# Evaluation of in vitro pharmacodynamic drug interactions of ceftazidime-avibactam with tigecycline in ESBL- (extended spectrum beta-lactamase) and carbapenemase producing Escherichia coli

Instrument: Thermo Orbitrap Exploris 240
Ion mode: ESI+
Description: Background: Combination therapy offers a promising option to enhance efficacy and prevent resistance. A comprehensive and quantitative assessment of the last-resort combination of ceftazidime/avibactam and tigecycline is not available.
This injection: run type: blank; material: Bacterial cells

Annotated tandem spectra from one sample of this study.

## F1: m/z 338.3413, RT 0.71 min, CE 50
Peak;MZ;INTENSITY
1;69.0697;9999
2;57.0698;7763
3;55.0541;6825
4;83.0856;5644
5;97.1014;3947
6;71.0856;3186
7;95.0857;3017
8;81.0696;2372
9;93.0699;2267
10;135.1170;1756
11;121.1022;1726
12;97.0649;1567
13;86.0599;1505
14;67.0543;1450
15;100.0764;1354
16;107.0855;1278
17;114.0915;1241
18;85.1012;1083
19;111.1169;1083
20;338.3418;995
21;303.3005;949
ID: Ion C22H44NO+, likely [M+H]+ of C22H43NO; structure open. Likely class: Fatty Acyls.
Assigned peaks: m/z 338.3418 C22H44NO+ precursor; m/z 135.1170 C10H15+; m/z 114.0915 C6H12NO+; m/z 111.1169 C8H15+; m/z 107.0855 C8H11+; m/z 100.0764 C5H10NO+; m/z 97.1014 C7H13+; m/z 97.0649 C6H9O+; m/z 95.0857 C7H11+; m/z 93.0699 C7H9+; m/z 86.0599 C4H8NO+; m/z 85.1012 C6H13+; m/z 83.0856 C6H11+; m/z 81.0696 C6H9+; m/z 71.0856 C5H11+; m/z 69.0697 C5H9+; m/z 67.0543 C5H7+; m/z 57.0698 C4H9+; m/z 55.0541 C4H7+

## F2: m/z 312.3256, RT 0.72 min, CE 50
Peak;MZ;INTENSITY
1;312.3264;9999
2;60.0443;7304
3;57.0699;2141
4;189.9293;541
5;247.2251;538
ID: Composition C20H42NO+; not identified further.
Assigned peaks: m/z 312.3264 C20H42NO+ precursor; m/z 60.0443 C2H6NO+; m/z 57.0699 C4H9+

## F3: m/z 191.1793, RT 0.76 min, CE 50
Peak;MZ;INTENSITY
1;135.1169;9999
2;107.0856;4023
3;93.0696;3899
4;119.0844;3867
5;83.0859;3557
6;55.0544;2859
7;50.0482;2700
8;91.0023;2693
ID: Composition C14H23+; not identified further.
Assigned peaks: m/z 135.1169 C10H15+ (C4H8 lost); m/z 107.0856 C8H11+ (C6H12 lost); m/z 93.0696 C7H9+ (C7H14 lost); m/z 83.0859 C6H11+ (C8H12 lost); m/z 55.0544 C4H7+ (C10H16 lost)

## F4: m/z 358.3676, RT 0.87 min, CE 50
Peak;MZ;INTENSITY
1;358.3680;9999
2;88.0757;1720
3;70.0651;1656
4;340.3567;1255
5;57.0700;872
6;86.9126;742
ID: Composition C22H48NO2+; not identified further.
Assigned peaks: m/z 358.3680 C22H48NO2+ precursor; m/z 340.3567 C22H46NO+ (H2O lost); m/z 88.0757 C4H10NO+; m/z 70.0651 C4H8N+; m/z 57.0700 C4H9+

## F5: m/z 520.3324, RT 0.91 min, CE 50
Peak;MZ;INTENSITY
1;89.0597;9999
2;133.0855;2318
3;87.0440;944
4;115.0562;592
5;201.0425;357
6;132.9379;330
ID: undecaethylene glycol, OCCOCCOCCOCCOCCOCCOCCOCCOCCOCCOCCO; C22H46O12, [M+NH4]+. No standard was run. Likely class: Organooxygen compounds.
Candidates for C22H46O12 [M+NH4]+, with the chance of each: undecaethylene glycol, OCCOCCOCCOCCOCCOCCOCCOCCOCCOCCOCCO (0.93); none of these (0.07)
Assigned peaks: m/z 133.0855 C6H13O3+ (piece *CCOCCOCCO); m/z 89.0597 C4H9O2+ (piece *CCOCCO); m/z 87.0440 C4H7O2+

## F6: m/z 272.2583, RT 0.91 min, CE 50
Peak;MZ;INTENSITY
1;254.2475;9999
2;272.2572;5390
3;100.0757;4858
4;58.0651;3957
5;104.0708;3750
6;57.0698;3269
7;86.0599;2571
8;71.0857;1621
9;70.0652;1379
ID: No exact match. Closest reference: Lauryldiethanolamine, CCCCCCCCCCCCN(CCO)CCO ([M+H]+ 274.2741), shifted by -2.0157 (-H2). That gives C16H33NO2 ([M+H]+). The link is tentative.
Assigned peaks: m/z 272.2572 C16H34NO2+ precursor; m/z 254.2475 C16H32NO+ (H2O lost); m/z 104.0708 C4H10NO2+ (C12H24 lost); m/z 100.0757 C5H10NO+ (C11H24O lost); m/z 86.0599 C4H8NO+ (C12H26O lost); m/z 71.0857 C5H11+; m/z 70.0652 C4H8N+; m/z 58.0651 C3H8N+; m/z 57.0698 C4H9+

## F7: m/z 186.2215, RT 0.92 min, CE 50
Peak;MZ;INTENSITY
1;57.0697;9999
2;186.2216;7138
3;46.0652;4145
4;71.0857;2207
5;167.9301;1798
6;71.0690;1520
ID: Composition C12H28N+; not identified further.
Assigned peaks: m/z 186.2216 C12H28N+ precursor; m/z 71.0857 C5H11+ (C7H17N lost); m/z 57.0697 C4H9+ (C8H19N lost); m/z 46.0652 C2H8N+ (C10H20 lost)

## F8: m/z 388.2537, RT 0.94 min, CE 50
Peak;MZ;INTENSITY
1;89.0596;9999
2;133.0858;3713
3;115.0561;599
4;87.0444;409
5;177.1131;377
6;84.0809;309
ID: Octaethylene glycol, OCCOCCOCCOCCOCCOCCOCCOCCO; C16H34O9, [M+NH4]+. No standard was run.
Candidates for C16H34O9 [M+NH4]+, with the chance of each: Octaethylene glycol, OCCOCCOCCOCCOCCOCCOCCOCCO (0.91); none of these (0.09)
Assigned peaks: m/z 133.0858 C6H13O3+ (piece *CCOCCOCCO); m/z 89.0596 C4H9O2+ (piece *CCOCCO); m/z 87.0444 C4H7O2+

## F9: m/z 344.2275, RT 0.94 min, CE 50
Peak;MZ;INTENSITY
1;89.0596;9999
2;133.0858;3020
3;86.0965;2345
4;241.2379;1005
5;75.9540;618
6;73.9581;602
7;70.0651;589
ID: Composition C14H34NO8+; not identified further.
Assigned peaks: m/z 133.0858 C6H13O3+; m/z 89.0596 C4H9O2+

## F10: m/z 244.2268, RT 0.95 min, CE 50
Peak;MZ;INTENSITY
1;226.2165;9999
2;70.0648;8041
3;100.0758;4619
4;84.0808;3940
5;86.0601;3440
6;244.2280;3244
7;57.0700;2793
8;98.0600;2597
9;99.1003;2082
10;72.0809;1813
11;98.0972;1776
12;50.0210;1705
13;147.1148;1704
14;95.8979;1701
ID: Ion C14H30NO2+, likely [M+H]+ of C14H29NO2; structure open.
Assigned peaks: m/z 244.2280 C14H30NO2+ precursor; m/z 226.2165 C14H28NO+ (H2O lost); m/z 100.0758 C5H10NO+ (C9H20O lost); m/z 98.0972 C6H12N+ (C8H18O2 lost); m/z 98.0600 C5H8NO+ (C9H22O lost); m/z 86.0601 C4H8NO+ (C10H22O lost); m/z 84.0808 C5H10N+ (C9H20O2 lost); m/z 72.0809 C4H10N+ (C10H20O2 lost); m/z 70.0648 C4H8N+ (C10H22O2 lost); m/z 57.0700 C4H9+ (C10H21NO2 lost)

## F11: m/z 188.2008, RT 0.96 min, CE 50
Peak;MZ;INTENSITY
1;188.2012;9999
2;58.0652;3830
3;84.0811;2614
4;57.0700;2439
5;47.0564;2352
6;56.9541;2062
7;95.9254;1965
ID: Ion C11H26NO+, likely [M+H]+ of C11H25NO; structure open.
Candidates for C11H25NO [M+H]+, with the chance of each: CCCCC(CC)COCCCN (0.27); 3-(Octyloxy)propan-1-amine, CCCCCCCCOCCCN (0.06); none of these (0.67)
Assigned peaks: m/z 188.2012 C11H26NO+ precursor; m/z 84.0811 C5H10N+ (C6H16O lost); m/z 58.0652 C3H8N+ (C8H18O lost); m/z 57.0700 C4H9+ (C7H17NO lost)

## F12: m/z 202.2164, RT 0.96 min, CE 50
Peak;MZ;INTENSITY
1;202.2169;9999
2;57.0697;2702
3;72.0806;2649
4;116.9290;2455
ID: Composition C12H28NO+; not identified further.
Assigned peaks: m/z 202.2169 C12H28NO+ precursor; m/z 72.0806 C4H10N+ (C8H18O lost); m/z 57.0697 C4H9+ (C8H19NO lost)

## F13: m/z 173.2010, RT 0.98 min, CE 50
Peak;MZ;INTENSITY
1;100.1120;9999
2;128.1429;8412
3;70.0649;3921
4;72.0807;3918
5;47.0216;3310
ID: Ion C10H25N2+, likely [M+H]+ of C10H24N2; structure open.
Candidates for C10H24N2 [M+H]+, with the chance of each: decan-2-ylhydrazine, CCCCCCCCC(C)NN (0.18); none of these (0.82)
Assigned peaks: m/z 128.1429 C8H18N+ (C2H7N lost); m/z 100.1120 C6H14N+ (C4H11N lost); m/z 72.0807 C4H10N+ (C6H15N lost); m/z 70.0649 C4H8N+ (C6H17N lost)

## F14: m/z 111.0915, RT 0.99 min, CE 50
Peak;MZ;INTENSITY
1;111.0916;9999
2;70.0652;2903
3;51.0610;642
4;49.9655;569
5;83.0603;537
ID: Composition C6H11N2+; not identified further.
Assigned peaks: m/z 111.0916 C6H11N2+ precursor; m/z 83.0603 C4H7N2+ (C2H4 lost); m/z 70.0652 C4H8N+ (C2H3N lost)

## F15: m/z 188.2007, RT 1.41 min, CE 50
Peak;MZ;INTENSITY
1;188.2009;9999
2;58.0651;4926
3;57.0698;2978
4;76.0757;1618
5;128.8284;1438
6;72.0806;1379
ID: Ion C11H26NO+, likely [M+H]+ of C11H25NO; structure open.
Candidates for C11H25NO [M+H]+, with the chance of each: CCCCC(CC)COCCCN (0.30); 3-(Octyloxy)propan-1-amine, CCCCCCCCOCCCN (0.04); none of these (0.66)
Assigned peaks: m/z 188.2009 C11H26NO+ precursor; m/z 76.0757 C3H10NO+ (C8H16 lost); m/z 72.0806 C4H10N+ (C7H16O lost); m/z 58.0651 C3H8N+ (C8H18O lost); m/z 57.0698 C4H9+ (C7H17NO lost)

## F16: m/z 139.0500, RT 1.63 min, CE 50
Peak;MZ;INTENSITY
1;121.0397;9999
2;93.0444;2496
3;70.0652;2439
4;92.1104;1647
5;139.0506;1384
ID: Ion C6H7N2O2+, likely [M+H]+ of C6H6N2O2; structure open.
Candidates for C6H6N2O2 [M+H]+, with the chance of each: Urocanic acid, O=C(O)C=Cc1cnc[nH]1 (0.32); 4-aminonicotinic acid, Nc1ccncc1C(=O)O (0.04); 2-aminonicotinic acid, Nc1ncccc1C(=O)O (0.04); none of these (0.60)
Assigned peaks: m/z 139.0506 C6H7N2O2+ precursor; m/z 121.0397 C6H5N2O+ (H2O lost); m/z 93.0444 C5H5N2+ (CH2O2 lost)

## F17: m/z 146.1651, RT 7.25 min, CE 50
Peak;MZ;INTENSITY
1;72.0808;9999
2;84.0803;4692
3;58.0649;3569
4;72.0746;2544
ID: Ion C7H20N3+, likely [M+H]+ of C7H19N3; structure open.
Candidates for C7H19N3 [M+H]+, with the chance of each: spermidine, NCCCCNCCCN (0.26); 1-N-(3-aminopropyl)butane-1,3-diamine, CC(N)CCNCCCN (0.04); none of these (0.70)
Assigned peaks: m/z 72.0808 C4H10N+ (C3H10N2 lost); m/z 58.0649 C3H8N+ (C4H12N2 lost)

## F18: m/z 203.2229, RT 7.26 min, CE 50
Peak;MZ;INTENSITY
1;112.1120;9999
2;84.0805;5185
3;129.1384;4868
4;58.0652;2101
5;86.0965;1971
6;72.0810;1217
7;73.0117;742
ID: C10H26N4, seen as [M+H]+. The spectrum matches Spermine, C(CCNCCCN)CNCCCN (MSI level 2).
Assigned peaks: m/z 129.1384 C7H17N2+ (piece *CCCCNCCCN); m/z 84.0805 C5H10N+ (C5H17N3 lost); m/z 72.0810 C4H10N+ (C6H17N3 lost); m/z 58.0652 C3H8N+ (C7H19N3 lost)

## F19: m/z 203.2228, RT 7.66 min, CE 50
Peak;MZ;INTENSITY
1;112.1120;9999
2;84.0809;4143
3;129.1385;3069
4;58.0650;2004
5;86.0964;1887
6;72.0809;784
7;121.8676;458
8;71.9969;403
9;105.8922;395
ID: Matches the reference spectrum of Spermine. Formula C10H26N4, ion [M+H]+, structure NCCCNCCCCNCCCN.
Assigned peaks: m/z 129.1385 C7H17N2+ (piece *CCCCNCCCN); m/z 84.0809 C5H10N+ (C5H17N3 lost); m/z 72.0809 C4H10N+ (C6H17N3 lost); m/z 58.0650 C3H8N+ (C7H19N3 lost)

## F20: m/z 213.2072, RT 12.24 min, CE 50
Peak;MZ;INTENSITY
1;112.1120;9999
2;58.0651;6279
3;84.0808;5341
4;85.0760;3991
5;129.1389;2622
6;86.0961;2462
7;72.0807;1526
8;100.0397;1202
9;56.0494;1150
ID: Composition C11H25N4+; not identified further.
Assigned peaks: m/z 129.1389 C7H17N2+ (C4H8N2 lost); m/z 112.1120 C7H14N+ (C4H11N3 lost); m/z 86.0961 C5H12N+ (C6H13N3 lost); m/z 85.0760 C4H9N2+ (C7H16N2 lost); m/z 84.0808 C5H10N+ (C6H15N3 lost); m/z 72.0807 C4H10N+ (C7H15N3 lost); m/z 58.0651 C3H8N+ (C8H17N3 lost); m/z 56.0494 C3H6N+ (C8H19N3 lost)

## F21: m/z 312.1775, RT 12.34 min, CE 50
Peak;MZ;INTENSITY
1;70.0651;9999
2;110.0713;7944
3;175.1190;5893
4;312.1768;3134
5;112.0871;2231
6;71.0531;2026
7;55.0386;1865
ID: Ion C12H22N7O3+, likely [M+H]+ of C12H21N7O3; structure open.
Candidates for C12H21N7O3 [M+H]+, with the chance of each: histidylarginine, NC(N)=NCCCC(NC(=O)C(N)Cc1cnc[nH]1)C(=O)O (0.16); arginylhistidine, N=C(N)NCCCC(N)C(=O)NC(Cc1cnc[nH]1)C(=O)O (0.15); NC(N)=NCCCC(N)C(=O)n1cnc(CC(N)C(=O)O)c1 (0.04); none of these (0.65)
Assigned peaks: m/z 312.1768 C12H22N7O3+ precursor; m/z 175.1190 C6H15N4O2+ (C6H7N3O lost); m/z 112.0871 C5H10N3+; m/z 110.0713 C5H8N3+; m/z 70.0651 C4H8N+

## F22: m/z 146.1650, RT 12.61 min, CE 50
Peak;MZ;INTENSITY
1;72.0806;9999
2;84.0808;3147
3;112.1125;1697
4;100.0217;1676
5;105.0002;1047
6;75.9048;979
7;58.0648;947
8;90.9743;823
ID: spermidine, NCCCCNCCCN; C7H19N3, [M+H]+. No standard was run.
Candidates for C7H19N3 [M+H]+, with the chance of each: spermidine, NCCCCNCCCN (0.91); none of these (0.09)
Assigned peaks: m/z 72.0806 C4H10N+ (piece *CCCCN); m/z 58.0648 C3H8N+ (C4H12N2 lost)

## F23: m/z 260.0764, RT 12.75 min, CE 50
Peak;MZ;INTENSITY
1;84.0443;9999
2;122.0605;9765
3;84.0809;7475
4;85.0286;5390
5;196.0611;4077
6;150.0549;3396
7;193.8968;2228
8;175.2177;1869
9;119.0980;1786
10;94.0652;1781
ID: Composition C10H14NO7+; not identified further. Another ion of the same compound would help confirm this.
Assigned peaks: m/z 196.0611 C9H10NO4+ (CH2O2 + H2O lost); m/z 150.0549 C8H8NO2+ (C2H6O5 lost); m/z 122.0605 C7H8NO+ (C3H6O6 lost); m/z 94.0652 C6H8N+ (C4H6O7 lost); m/z 85.0286 C4H5O2+ (C6H9NO5 lost); m/z 84.0809 C5H10N+ (C5H4O7 lost); m/z 84.0443 C4H6NO+ (C6H8O6 lost)

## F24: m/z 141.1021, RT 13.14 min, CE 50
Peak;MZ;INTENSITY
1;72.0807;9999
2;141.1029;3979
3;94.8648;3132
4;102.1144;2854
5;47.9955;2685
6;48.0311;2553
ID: Composition C7H13N2O+; not identified further.
Assigned peaks: m/z 141.1029 C7H13N2O+ precursor; m/z 72.0807 C4H10N+ (C3H3NO lost)

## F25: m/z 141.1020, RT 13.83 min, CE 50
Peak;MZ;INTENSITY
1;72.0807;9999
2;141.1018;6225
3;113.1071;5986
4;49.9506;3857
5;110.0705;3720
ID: Composition C7H13N2O+; not identified further.
Assigned peaks: m/z 141.1018 C7H13N2O+ precursor; m/z 113.1071 C6H13N2+ (CO lost); m/z 72.0807 C4H10N+ (C3H3NO lost)

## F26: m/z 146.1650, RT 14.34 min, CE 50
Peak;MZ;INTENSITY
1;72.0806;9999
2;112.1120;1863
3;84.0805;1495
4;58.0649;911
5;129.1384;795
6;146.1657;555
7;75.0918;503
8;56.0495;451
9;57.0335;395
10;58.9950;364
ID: [M+H]+ of spermidine (C7H19N3); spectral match. N(CCCN)CCCCN.
Assigned peaks: m/z 146.1657 C7H20N3+ precursor; m/z 129.1384 C7H17N2+ (NH3 lost); m/z 75.0918 C3H11N2+ (C4H9N lost); m/z 72.0806 C4H10N+ (piece *CCCCN); m/z 58.0649 C3H8N+ (C4H12N2 lost)

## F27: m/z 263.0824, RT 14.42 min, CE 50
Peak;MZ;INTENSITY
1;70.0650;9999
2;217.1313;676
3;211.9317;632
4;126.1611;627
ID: Composition C8H20KN2O3S+; not identified further. Another ion of the same compound would help confirm this.
Assigned peaks: m/z 70.0650 C4H8N+ (C4H12KNO3S lost)

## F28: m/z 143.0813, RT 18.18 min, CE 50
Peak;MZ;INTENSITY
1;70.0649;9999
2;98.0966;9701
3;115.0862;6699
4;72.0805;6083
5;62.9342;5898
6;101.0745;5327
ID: Composition C6H11N2O2+; not identified further.
Candidates for C6H10N2O2 [M+H]+, with the chance of each: Cyclo(-Ala-Ala), CC1NC(=O)C(C)NC1=O (0.16); 3-(dimethylamino)pyrrolidine-2,5-dione, CN(C)C1CC(=O)NC1=O (0.03); none of these (0.81)
Assigned peaks: m/z 115.0862 C5H11N2O+ (CO lost); m/z 72.0805 C4H10N+ (C2HNO2 lost); m/z 70.0649 C4H8N+ (C2H3NO2 lost)
